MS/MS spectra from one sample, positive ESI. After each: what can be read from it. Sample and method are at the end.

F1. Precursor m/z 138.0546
[55.9350, 0.12]
[78.0343, 0.05] "C5H4N+ (piece *c1cccnc1)"
[79.0421, 0.03] "C5H5N+•"
[80.0500, 0.01] "C5H6N+ (piece *c1cccnc1)"
[88.9688, 0.01]
[96.0448, 0.22] "C5H6NO+ (loss of C2H2O)"
[108.0446, 0.04] "C6H6NO+ (loss of CH2O)"
[110.0603, 0.01] "C6H8NO+ (loss of CO)"
[124.0393, 0.03] "C6H6NO2+ (loss of CH2)"
[128.9507, 0.05]
[138.0548, 1.00] "precursor"
Interpretation: Level 2: Methyl nicotinate | C7H7NO2 | [M+H]+ | COC(=O)c1cccnc1. RT 7.1 min.

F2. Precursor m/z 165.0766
[54.0345, 0.05] "C3H4N+"
[56.0501, 0.12] "C3H6N+"
[68.0501, 0.17] "C4H6N+ (loss of C3H3N3O)"
[70.0657, 0.04] "C4H8N+ (loss of C3HN3O)"
[80.0499, 0.05] "C5H6N+ (loss of C2H3N3O)"
[81.0452, 0.21] "C4H5N2+ (loss of C3H4N2O)"
[82.0656, 0.04] "C5H8N+ (loss of C2HN3O)"
[83.0609, 0.27] "C4H7N2+ (loss of C3H2N2O)"
[95.0608, 0.18] "C5H7N2+ (loss of C2H2N2O)"
[96.0560, 0.05] "C4H6N3+ (loss of C3H3NO)"
[97.0764, 0.09] "C5H9N2+ (loss of C2N2O)"
[107.0606, 0.06] "C6H7N2+ (loss of CH2N2O)"
[110.0715, 0.06] "C5H8N3+ (loss of C2HNO)"
[111.0793, 0.05]
[121.0761, 0.05]
[122.0714, 1.00] "C6H8N3+ (loss of HNCO)"
[123.0666, 0.14] "C5H7N4+ (loss of C2H2O)"
[124.0506, 0.04] "C5H6N3O+ (loss of C2H3N)"
[124.0870, 0.36]
[125.0948, 0.04]
[138.1025, 0.09]
[148.0868, 0.09]
[165.0770, 0.08] "precursor"
Interpretation: Ion formula C7H9N4O+; adduct and structure open. RT 17.7 min.

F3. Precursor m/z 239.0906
[53.0392, 0.12] "C4H5+"
[56.9654, 0.06]
[67.0548, 0.05] "C5H7+"
[77.0391, 0.16] "C6H5+"
[91.0546, 0.57] "C7H7+"
[95.0495, 1.00] "C6H7O+"
[98.9757, 0.06]
[105.0450, 0.15]
[109.0650, 0.10] "C7H9O+"
[119.0493, 0.37] "C8H7O+"
[137.0596, 0.06] "C8H9O2+"
[147.0439, 0.79] "C9H7O2+ (loss of C3H8O3)"
[170.0295, 0.04]
[179.0700, 0.13] "C10H11O3+ (loss of C2H4O2)"
Interpretation: Likely formula C12H14O5 ([M+H]+, ion C12H15O5+). RT 7.8 min.

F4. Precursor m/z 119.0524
[53.0392, 0.03] "C4H5+ (loss of CH6OS)"
[55.0549, 0.73] "C4H7+ (loss of CH4OS)"
[60.0451, 0.08]
[62.9905, 0.11] "CH3OS+ (loss of C4H8)"
[65.0062, 0.14] "CH5OS+ (loss of C4H6)"
[72.9378, 0.09]
[91.0217, 0.04] "C3H7OS+ (loss of C2H4)"
[91.0547, 0.21]
[113.9639, 0.13]
[119.0527, 1.00] "precursor"
Interpretation: Ion formula C5H11OS+; adduct and structure open. Possibly formed in the source. RT 8.5 min.

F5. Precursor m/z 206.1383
[56.0137, 0.05] "C2H2NO+"
[58.0658, 0.37] "C3H8N+"
[59.0498, 0.06] "C3H7O+"
[67.0549, 0.12] "C5H7+"
[69.0704, 0.06] "C5H9+"
[74.0242, 0.16] "C2H4NO2+"
[76.0762, 1.00] "C3H10NO+"
[84.0448, 0.06] "C4H6NO+"
[85.0653, 0.08] "C5H9O+"
[95.0495, 0.08] "C6H7O+"
[102.0553, 0.20] "C4H8NO2+ (piece *C(=O)NCCCO)"
[103.0756, 0.05] "C5H11O2+ (piece *C(O)C(C)(C)CO)"
[170.1174, 0.16] "C9H16NO2+ (loss of 2 H2O)"
[188.1280, 0.35] "C9H18NO3+ (loss of H2O)"
[206.1385, 0.63] "precursor"
Interpretation: [M+H]+ of Dexpanthenol (C9H19NO4); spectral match. CC(C)(CO)C(O)C(=O)NCCCO A positional isomer or stereoisomer could give the same spectrum. RT 5.4 min.

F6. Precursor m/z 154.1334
[54.0344, 0.23] "C3H4N+"
[56.0501, 0.27] "C3H6N+ (loss of C5H10N2)"
[58.0658, 0.19] "C3H8N+ (loss of C5H8N2)"
[60.0450, 0.36]
[67.0297, 0.15] "C3H3N2+ (loss of C5H13N)"
[68.0500, 0.25] "C4H6N+ (loss of C4H10N2)"
[70.0657, 0.60] "C4H8N+ (loss of C4H8N2)"
[71.0609, 0.33] "C3H7N2+ (loss of C5H9N)"
[71.0690, 0.11]
[72.0449, 0.34]
[72.0814, 0.13] "C4H10N+ (loss of C4H6N2)"
[81.0452, 0.16] "C4H5N2+ (loss of C4H11N)"
[83.0609, 0.33] "C4H7N2+ (loss of C4H9N)"
[85.0765, 0.31] "C4H9N2+ (loss of C4H7N)"
[90.0012, 0.24]
[95.0607, 0.44] "C5H7N2+ (loss of C3H9N)"
[96.0811, 0.18] "C6H10N+ (loss of C2H6N2)"
[97.0764, 0.24] "C5H9N2+ (loss of C3H7N)"
[109.0762, 0.11] "C6H9N2+ (loss of C2H7N)"
[110.0714, 0.13] "C5H8N3+ (loss of C3H8)"
[111.0748, 0.11]
[111.0919, 0.83] "C6H11N2+ (loss of C2H5N)"
[112.0872, 1.00] "C5H10N3+ (loss of C3H6)"
[113.0260, 0.13]
[113.0362, 0.33]
[113.0711, 0.34]
[113.0904, 0.27]
[113.1075, 0.14] "C6H13N2+ (loss of C2H3N)"
[116.9721, 0.14]
[118.9675, 0.10]
[119.9571, 0.12]
[124.0870, 0.10] "C6H10N3+ (loss of C2H6)"
[136.0869, 0.34]
[137.0902, 0.14]
[137.1072, 0.26] "C8H13N2+ (loss of NH3)"
[154.1337, 0.40] "precursor"
Interpretation: Ion formula C8H16N3+; adduct and structure open. RT 18.9 min.

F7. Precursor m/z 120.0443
[56.9654, 0.04]
[65.0392, 0.42] "C5H5+ (loss of C2HNO)"
[68.0501, 0.04]
[88.0236, 0.04]
[91.0547, 0.03]
[92.0499, 0.53] "C6H6N+ (loss of CO)"
[97.0079, 0.04]
[97.0289, 0.02]
[110.0603, 0.15]
[116.0021, 0.04]
[120.0445, 1.00] "precursor"
Interpretation: Best structure, with high confidence: 2-Aminobenzoic acid, Nc1ccccc1C(=O)O (C7H7NO2, [M+H-H2O]+). RT 6.7 min.
Candidates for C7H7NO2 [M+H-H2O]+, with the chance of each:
  2-Aminobenzoic acid, Nc1ccccc1C(=O)O, p=0.91
  none of these, p=0.09

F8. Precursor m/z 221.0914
[56.9654, 0.07]
[67.0549, 0.04] "C5H7+"
[95.0858, 0.04] "C7H11+"
[98.9758, 0.05]
[104.0500, 0.05] "C7H6N+"
[130.0652, 1.00] "C9H8N+ (loss of C2H5NO3)"
[132.0444, 0.50] "C8H6NO+ (loss of C3H7NO2)"
[140.0341, 0.07] "C6H6NO3+ (loss of C5H7N)"
[146.0599, 0.05] "C9H8NO+ (loss of C2H5NO2)"
[157.0760, 0.35] "C10H9N2+ (loss of CH2O2 + H2O)"
[158.0600, 0.59] "C10H8NO+ (loss of CH5NO2)"
[174.9847, 0.17]
[175.0865, 0.60] "C10H11N2O+ (loss of CH2O2)"
[198.0010, 0.06]
[203.0814, 0.13] "C11H11N2O2+ (loss of H2O)"
[221.0921, 0.08] "precursor"
Interpretation: Likely formula C11H12N2O3 ([M+H]+, ion C11H13N2O3+). Likely class: Indoles and derivatives. RT 4.9 min.
Candidates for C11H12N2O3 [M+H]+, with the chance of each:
  Oxindolylalanine, NC(CC1C(=O)Nc2ccccc21)C(=O)O, p=0.39
  2-amino-3-(3-hydroxyindol-3-yl)propanoic acid, NC(CC1(O)C=Nc2ccccc21)C(=O)O, p=0.05
  2-(3-amino-2-oxo-3,4-dihydro-1H-quinolin-4-yl)acetic acid, NC1C(=O)Nc2ccccc2C1CC(=O)O, p=0.04
  NC1CC2(O)C(O)c3ccccc3N2C1=O (in silico), p=0.03
  none of these, p=0.49

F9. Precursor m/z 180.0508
[55.0549, 0.23] "C4H7+"
[56.9655, 0.54]
[61.0113, 0.09] "C2H5S+"
[71.9909, 1.00] "C2H2NS+"
[80.0500, 0.07] "C5H6N+"
[82.0657, 0.08] "C5H8N+ (loss of CH6OS2)"
[87.0268, 0.29] "C4H7S+ (loss of C2H7NOS)"
[97.9918, 0.09]
[99.0267, 0.07] "C5H7S+ (loss of CH7NOS)"
[114.0375, 0.08] "C5H8NS+ (loss of CH6OS)"
[116.0021, 0.05]
[120.0810, 0.07]
[132.0479, 0.99] "C5H10NOS+ (loss of CH4S)"
Interpretation: Likely formula C6H13NOS2 ([M+H]+, ion C6H14NOS2+). RT 6.3 min.
Candidates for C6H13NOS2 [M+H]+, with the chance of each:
  N-hydroxy-5-methylsulfanylpentanethioamide, CSCCCCC(=S)NO, p=0.09
  CSSCCCCC=NO (in silico), p=0.04
  none of these, p=0.87

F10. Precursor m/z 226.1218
[84.9602, 0.14]
[91.0547, 1.00] "C7H7+"
[116.9721, 0.12]
[117.9799, 0.08]
[161.9694, 0.05]
[162.0073, 0.05]
[226.1222, 0.05] "precursor"
Interpretation: Ion formula C15H16NO+; adduct and structure open. RT 12.5 min.

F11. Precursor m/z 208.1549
[56.0501, 0.63] "C3H6N+"
[58.0658, 0.18] "C3H8N+"
[59.0611, 0.24] "C2H7N2+"
[68.0501, 0.20] "C4H6N+"
[69.0453, 0.17] "C3H5N2+"
[70.0657, 0.41] "C4H8N+"
[81.0452, 0.29] "C4H5N2+"
[82.0657, 0.20] "C5H8N+"
[83.0609, 0.53] "C4H7N2+"
[84.0561, 0.22] "C3H6N3+"
[84.0813, 0.17] "C5H10N+"
[95.0606, 0.30] "C5H7N2+"
[96.0561, 0.17] "C4H6N3+"
[97.0765, 0.45] "C5H9N2+"
[98.0716, 0.32] "C4H8N3+"
[107.0606, 0.17] "C6H7N2+"
[108.0559, 0.24] "C5H6N3+"
[109.0763, 0.34] "C6H9N2+ (loss of C4H9N3)"
[110.0714, 0.46] "C5H8N3+ (loss of C5H10N2)"
[111.0919, 0.26] "C6H11N2+ (loss of C4H7N3)"
[112.0871, 0.33] "C5H10N3+ (loss of C5H8N2)"
[122.0715, 0.28] "C6H8N3+ (loss of C4H10N2)"
[123.0917, 0.23] "C7H11N2+ (loss of C3H7N3)"
[124.0869, 0.35] "C6H10N3+ (loss of C4H8N2)"
[125.0821, 0.55] "C5H9N4+ (loss of C5H9N)"
[136.0870, 0.29] "C7H10N3+ (loss of C3H8N2)"
[137.0822, 0.21] "C6H9N4+ (loss of C4H9N)"
[138.1026, 0.17] "C7H12N3+ (loss of C3H6N2)"
[149.0821, 0.24] "C7H9N4+ (loss of C3H9N)"
[150.1024, 0.47] "C8H12N3+ (loss of C2H6N2)"
[165.1134, 0.38] "C8H13N4+ (loss of C2H5N)"
[166.1086, 1.00] "C7H12N5+ (loss of C3H6)"
[167.0927, 0.24]
[167.1290, 0.17] "C8H15N4+ (loss of C2H3N)"
[191.1290, 0.35] "C10H15N4+ (loss of NH3)"
[208.1554, 0.88] "precursor"
Interpretation: Ion formula C10H18N5+; adduct and structure open. RT 17.7 min.

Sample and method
Organism or sample type: Arabidopsis thaliana
MS platform: Q Exactive
Preparation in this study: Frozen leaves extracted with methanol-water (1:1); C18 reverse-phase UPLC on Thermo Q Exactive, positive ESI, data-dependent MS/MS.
Genotype: sulfotransferase 2a mutant
Method: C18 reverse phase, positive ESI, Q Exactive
Treatment: wounding
Setting: ambient light
Material: leaves
Extract: methanol-water (1:1)
Time: 6 h after wounding
Project: Athaliana WT mutant 0-6h positive mode
